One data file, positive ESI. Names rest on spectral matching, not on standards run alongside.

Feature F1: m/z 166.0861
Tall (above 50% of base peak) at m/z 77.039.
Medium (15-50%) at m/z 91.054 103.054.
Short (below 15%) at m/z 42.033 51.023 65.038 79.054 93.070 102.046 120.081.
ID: Fragment formulas: 103.054 C8H7+, 91.054 C7H7+, 77.039 C6H5+. C9H11NO2, seen as [M+H]+. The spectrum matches Phenylalanine, NC(Cc1ccccc1)C(=O)O (MSI level 2). Observed at 2.3 min.

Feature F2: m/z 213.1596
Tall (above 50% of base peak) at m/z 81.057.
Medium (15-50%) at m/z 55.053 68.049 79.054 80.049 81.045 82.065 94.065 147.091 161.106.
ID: Fragments: 147.091 C9H11N2+, 94.065 C6H8N+, 82.065 C5H8N+, 81.045 C4H5N2+, 80.049 C5H6N+, 68.049 C4H6N+. C11H21N2O2+; most likely C11H20N2O2 as [M+H]+. No structure assigned. Estimated probability 0.96. Observed at 2.6 min.

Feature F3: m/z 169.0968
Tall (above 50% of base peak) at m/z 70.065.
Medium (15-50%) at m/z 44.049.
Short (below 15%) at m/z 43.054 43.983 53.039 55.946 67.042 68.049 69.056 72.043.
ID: Assigned ions: 70.065 C4H8N+, 44.049 C2H6N+. The ion is C8H13N2O2+. Estimated probability 1.00. Observed at 2.4 min.

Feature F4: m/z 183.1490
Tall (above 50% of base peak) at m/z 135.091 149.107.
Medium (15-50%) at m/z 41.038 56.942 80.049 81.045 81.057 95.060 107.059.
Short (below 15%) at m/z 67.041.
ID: Assigned ions: 149.107 C9H13N2+, 135.091 C8H11N2+, 80.049 C5H6N+, 41.038 C3H5+. C10H19N2O+; most likely C10H18N2O as [M+H]+. No structure assigned. Class: Azoles. Estimated probability 0.96. Observed at 2.5 min.
Ranked candidates for C10H18N2O [M+H]+: [2,4-di(propan-2-yl)-1H-imidazol-5-yl]methanol, CC(C)c1nc(C(C)C)c(CO)[nH]1: 0.13; other: 0.87

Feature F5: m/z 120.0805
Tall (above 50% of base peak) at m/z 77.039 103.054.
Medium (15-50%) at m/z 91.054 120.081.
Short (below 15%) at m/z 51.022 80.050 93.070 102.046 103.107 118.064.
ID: Assigned ions: 103.054 C8H7+, 93.070 C7H9+, 91.054 C7H7+, 77.039 C6H5+. The ion is C8H10N+. Estimated probability 1.00. Observed at 2.3 min.

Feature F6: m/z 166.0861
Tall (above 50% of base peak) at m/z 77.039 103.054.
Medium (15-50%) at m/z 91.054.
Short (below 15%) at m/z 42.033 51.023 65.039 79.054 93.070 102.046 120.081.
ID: Losses: CH2O2 (formic acid (or H2O + CO)) to 120.081, C2H5NO2 (glycine) to 91.054. Diagnostic: 120.081 phenylalanine immonium, 91.054 benzyl/tropylium, 77.039 phenyl. [M+H]+, C9H11NO2, NC(Cc1ccccc1)C(=O)O, Phenylalanine [level 2] Stereochemistry is not determined. Observed at 2.3 min.

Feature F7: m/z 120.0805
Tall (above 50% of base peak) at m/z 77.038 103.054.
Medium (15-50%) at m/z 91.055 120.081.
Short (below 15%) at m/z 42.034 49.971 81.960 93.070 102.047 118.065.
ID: Main product ions: 103.054 C8H7+, 93.070 C7H9+, 91.055 C7H7+, 77.038 C6H5+, 42.034 C2H4N+. The ion is C8H10N+. Estimated probability 1.00. Observed at 2.3 min.

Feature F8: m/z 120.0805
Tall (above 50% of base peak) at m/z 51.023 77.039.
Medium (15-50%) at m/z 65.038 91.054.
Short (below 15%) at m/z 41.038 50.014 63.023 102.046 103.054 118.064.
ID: The ion is C8H10N+. Class: Benzene and substituted derivatives. Estimated probability 1.00. Observed at 2.3 min.

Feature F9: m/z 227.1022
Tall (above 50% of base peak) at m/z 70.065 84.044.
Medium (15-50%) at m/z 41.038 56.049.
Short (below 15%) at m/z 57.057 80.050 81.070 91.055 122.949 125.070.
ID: Assigned ions: 84.044 C4H6NO+, 70.065 C4H8N+, 41.038 C3H5+. C10H15N2O4+; most likely C10H14N2O4 as [M+H]+. No structure assigned. Estimated probability 0.92. Observed at 2.5 min.
Ranked candidates for C10H14N2O4 [M+H]+: Cyclo(Pro-Glu), O=C(O)CCC1NC(=O)C2CCCN2C1=O: 0.42; other: 0.58

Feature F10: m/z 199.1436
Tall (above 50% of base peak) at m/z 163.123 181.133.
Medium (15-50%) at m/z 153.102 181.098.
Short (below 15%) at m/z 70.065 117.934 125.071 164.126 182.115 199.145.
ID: Fragment formulas: 181.133 C10H17N2O+, 163.123 C10H15N2+, 153.102 C8H13N2O+, 70.065 C4H8N+. The ion is C10H19N2O2+. Estimated probability 0.99. Observed at 2.3 min.

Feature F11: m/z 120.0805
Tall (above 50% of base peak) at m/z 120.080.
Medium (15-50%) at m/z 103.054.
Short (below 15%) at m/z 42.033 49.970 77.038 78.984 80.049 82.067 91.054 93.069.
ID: Fragment formulas: 103.054 C8H7+, 93.069 C7H9+. The ion is C8H10N+. Estimated probability 1.00. Observed at 2.4 min.

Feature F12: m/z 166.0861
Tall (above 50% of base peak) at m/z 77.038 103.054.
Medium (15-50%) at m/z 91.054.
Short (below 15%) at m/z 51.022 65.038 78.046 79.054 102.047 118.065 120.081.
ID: The precursor loses C2H5NO2 (glycine) to 91.054. Characteristic ions: 91.054 benzyl/tropylium, 77.038 phenyl. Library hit: Phenylalanine; C9H11NO2; [M+H]+; NC(Cc1ccccc1)C(=O)O. Observed at 2.4 min.

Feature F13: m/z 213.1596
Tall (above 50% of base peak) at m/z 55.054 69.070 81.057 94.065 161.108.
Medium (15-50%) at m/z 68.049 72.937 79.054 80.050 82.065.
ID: Assigned ions: 94.065 C6H8N+, 69.070 C5H9+, 68.049 C4H6N+, 55.054 C4H7+. C11H21N2O2+; most likely C11H20N2O2 as [M+H]+. No structure assigned. Estimated probability 0.94. Observed at 2.4 min.

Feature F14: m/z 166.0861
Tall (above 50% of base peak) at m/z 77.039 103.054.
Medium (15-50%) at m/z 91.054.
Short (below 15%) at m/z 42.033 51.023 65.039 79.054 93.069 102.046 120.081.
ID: Losses: C2H5NO2 (glycine) to 91.054. Marker ions: 91.054 benzyl/tropylium, 77.039 phenyl. [M+H]+, C9H11NO2, NC(Cc1ccccc1)C(=O)O, Phenylalanine [level 2] No standard was run, so an isomer is possible. Observed at 2.2 min.

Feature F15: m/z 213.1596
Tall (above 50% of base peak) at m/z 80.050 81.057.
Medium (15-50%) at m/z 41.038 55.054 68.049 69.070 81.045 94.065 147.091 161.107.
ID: Fragments: 161.107 C10H13N2+, 94.065 C6H8N+, 80.050 C5H6N+, 55.054 C4H7+. C11H21N2O2+; most likely C11H20N2O2 as [M+H]+. No structure assigned. Estimated probability 0.98. Observed at 2.5 min.

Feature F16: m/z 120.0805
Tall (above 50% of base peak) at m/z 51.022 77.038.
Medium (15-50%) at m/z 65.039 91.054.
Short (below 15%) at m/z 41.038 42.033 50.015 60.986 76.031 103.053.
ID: Assigned ions: 77.038 C6H5+, 65.039 C5H5+, 51.022 C4H3+. The ion is C8H10N+. Estimated probability 1.00. Observed at 2.4 min.

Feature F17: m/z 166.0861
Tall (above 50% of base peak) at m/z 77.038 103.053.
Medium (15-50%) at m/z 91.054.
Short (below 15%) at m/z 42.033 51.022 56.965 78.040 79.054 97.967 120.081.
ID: Neutral losses: C2H5NO2 (glycine) to 91.054. Marker ions: 91.054 benzyl/tropylium, 77.038 phenyl. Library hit: Phenylalanine; C9H11NO2; [M+H]+; O=C(O)C(N)Cc1ccccc1. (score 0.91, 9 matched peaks). Observed at 2.4 min.

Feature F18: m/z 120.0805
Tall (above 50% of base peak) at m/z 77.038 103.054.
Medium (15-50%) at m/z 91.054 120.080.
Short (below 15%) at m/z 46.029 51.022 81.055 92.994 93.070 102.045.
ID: Fragments: 103.054 C8H7+, 77.038 C6H5+. The ion is C8H10N+. Estimated probability 1.00. Observed at 2.4 min.

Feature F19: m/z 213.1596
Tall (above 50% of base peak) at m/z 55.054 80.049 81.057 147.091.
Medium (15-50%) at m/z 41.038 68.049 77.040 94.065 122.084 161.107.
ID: Fragment formulas: 80.049 C5H6N+, 55.054 C4H7+. C11H21N2O2+; most likely C11H20N2O2 as [M+H]+. No structure assigned. Estimated probability 0.97. Observed at 2.6 min.

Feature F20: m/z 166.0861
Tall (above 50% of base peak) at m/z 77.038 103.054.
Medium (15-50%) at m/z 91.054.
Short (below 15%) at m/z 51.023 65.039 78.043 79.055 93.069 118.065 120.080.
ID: Fragment formulas: 103.054 C8H7+, 77.038 C6H5+. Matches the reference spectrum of Phenylalanine. Formula C9H11NO2, ion [M+H]+, structure NC(Cc1ccccc1)C(=O)O. Observed at 2.2 min.

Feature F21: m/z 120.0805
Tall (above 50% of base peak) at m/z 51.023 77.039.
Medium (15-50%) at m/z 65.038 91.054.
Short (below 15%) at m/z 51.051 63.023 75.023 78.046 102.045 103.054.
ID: Main product ions: 91.054 C7H7+, 77.039 C6H5+, 65.038 C5H5+, 51.023 C4H3+. The ion is C8H10N+. Estimated probability 1.00. Observed at 2.3 min.

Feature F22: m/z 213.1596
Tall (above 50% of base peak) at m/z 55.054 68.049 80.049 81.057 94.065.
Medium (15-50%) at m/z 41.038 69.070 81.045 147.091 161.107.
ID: Peaks explained: 161.107 C10H13N2+, 94.065 C6H8N+, 80.049 C5H6N+, 68.049 C4H6N+, 55.054 C4H7+, 41.038 C3H5+. C11H21N2O2+; most likely C11H20N2O2 as [M+H]+. No structure assigned. Estimated probability 0.98. Observed at 2.5 min.

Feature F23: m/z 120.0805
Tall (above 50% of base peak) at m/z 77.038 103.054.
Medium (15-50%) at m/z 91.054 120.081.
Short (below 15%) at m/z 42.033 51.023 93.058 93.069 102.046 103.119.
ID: Fragments: 103.054 C8H7+, 93.069 C7H9+, 91.054 C7H7+, 77.038 C6H5+. The ion is C8H10N+. Estimated probability 1.00. Observed at 2.3 min.

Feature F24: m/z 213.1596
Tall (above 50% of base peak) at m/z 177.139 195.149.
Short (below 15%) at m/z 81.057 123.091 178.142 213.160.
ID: Fragments: 195.149 C11H19N2O+, 177.139 C11H17N2+. The ion is C11H21N2O2+. Estimated probability 0.98. Observed at 2.5 min.

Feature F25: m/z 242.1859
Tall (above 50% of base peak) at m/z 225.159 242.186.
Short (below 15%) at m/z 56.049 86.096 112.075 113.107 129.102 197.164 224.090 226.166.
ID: Fragment formulas: 225.159 C12H21N2O2+, 197.164 C11H21N2O+, 129.102 C6H13N2O+, 86.096 C5H12N+. C12H24N3O2+; most likely C12H23N3O2 as [M+H]+. No structure assigned. Estimated probability 0.73. Observed at 2.4 min.
Ranked candidates for C12H23N3O2 [M+H]+: 3-(4-aminobutyl)-6-(2-methylpropyl)piperazine-2,5-dione, CC(C)CC1NC(=O)C(CCCCN)NC1=O: 0.18; 3-(4-aminobutyl)-6-[(2S)-butan-2-yl]piperazine-2,5-dione, CCC(C)C1NC(=O)C(CCCCN)NC1=O (in silico): 0.04; other: 0.78

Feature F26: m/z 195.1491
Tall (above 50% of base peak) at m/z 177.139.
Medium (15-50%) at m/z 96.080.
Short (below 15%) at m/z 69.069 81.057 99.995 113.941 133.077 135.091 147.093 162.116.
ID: Fragments: 177.139 C11H17N2+, 135.091 C8H11N2+, 96.080 C6H10N+. The ion is C11H19N2O+. Estimated probability 0.99. Observed at 2.5 min.

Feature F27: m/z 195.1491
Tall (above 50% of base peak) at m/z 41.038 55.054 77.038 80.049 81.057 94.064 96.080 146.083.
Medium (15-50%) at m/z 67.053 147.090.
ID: Main product ions: 96.080 C6H10N+, 80.049 C5H6N+, 77.038 C6H5+, 55.054 C4H7+, 41.038 C3H5+. The ion is C11H19N2O+. Estimated probability 1.00. Observed at 2.5 min.

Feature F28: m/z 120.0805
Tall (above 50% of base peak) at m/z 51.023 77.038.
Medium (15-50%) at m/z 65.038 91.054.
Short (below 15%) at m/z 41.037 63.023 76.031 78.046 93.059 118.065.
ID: Assigned ions: 91.054 C7H7+, 77.038 C6H5+, 65.038 C5H5+, 63.023 C5H3+, 51.023 C4H3+. The ion is C8H10N+. Class: Benzene and substituted derivatives. Estimated probability 1.00. Observed at 2.3 min.

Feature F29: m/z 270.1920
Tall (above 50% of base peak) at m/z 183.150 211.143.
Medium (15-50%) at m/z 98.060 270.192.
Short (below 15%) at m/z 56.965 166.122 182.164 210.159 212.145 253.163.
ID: Peaks explained: 211.143 C11H19N2O2+, 210.159 C11H20N3O+, 183.150 C10H19N2O+, 182.164 C10H20N3+, 166.122 C10H16NO+, 98.060 C5H8NO+. C12H24N5O2+; most likely C12H23N5O2 as [M+H]+. No structure assigned. Estimated probability 0.95. Observed at 2.4 min.
Ranked candidates for C12H23N5O2 [M+H]+: cyclo(L-Leu-Arg), CC(C)CC1NC(=O)C(CCCNC(=N)N)NC1=O: 0.44; CCC(C)C1NC(=O)C(CCCNC(=N)N)NC1=O (in silico): 0.07; other: 0.49

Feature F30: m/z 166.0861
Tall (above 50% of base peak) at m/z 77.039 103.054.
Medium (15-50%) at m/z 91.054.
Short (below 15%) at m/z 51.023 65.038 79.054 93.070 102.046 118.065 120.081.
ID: Diagnostic: 77.039 phenyl. Phenylalanine, C9H11NO2, [M+H]+, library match (level 2). SMILES NC(Cc1ccccc1)C(=O)O. Observed at 2.3 min.

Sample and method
Sample origin: Aspergillus section Flavi
MS platform: Agilent Quadrupole Time-of-Flight LC/MS
Run details: time: 7 days; medium: Czapek yeast agar (CYA); material: agar culture plugs; extract: isopropanol:ethyl acetate (1:3) with 1% formic acid
Project: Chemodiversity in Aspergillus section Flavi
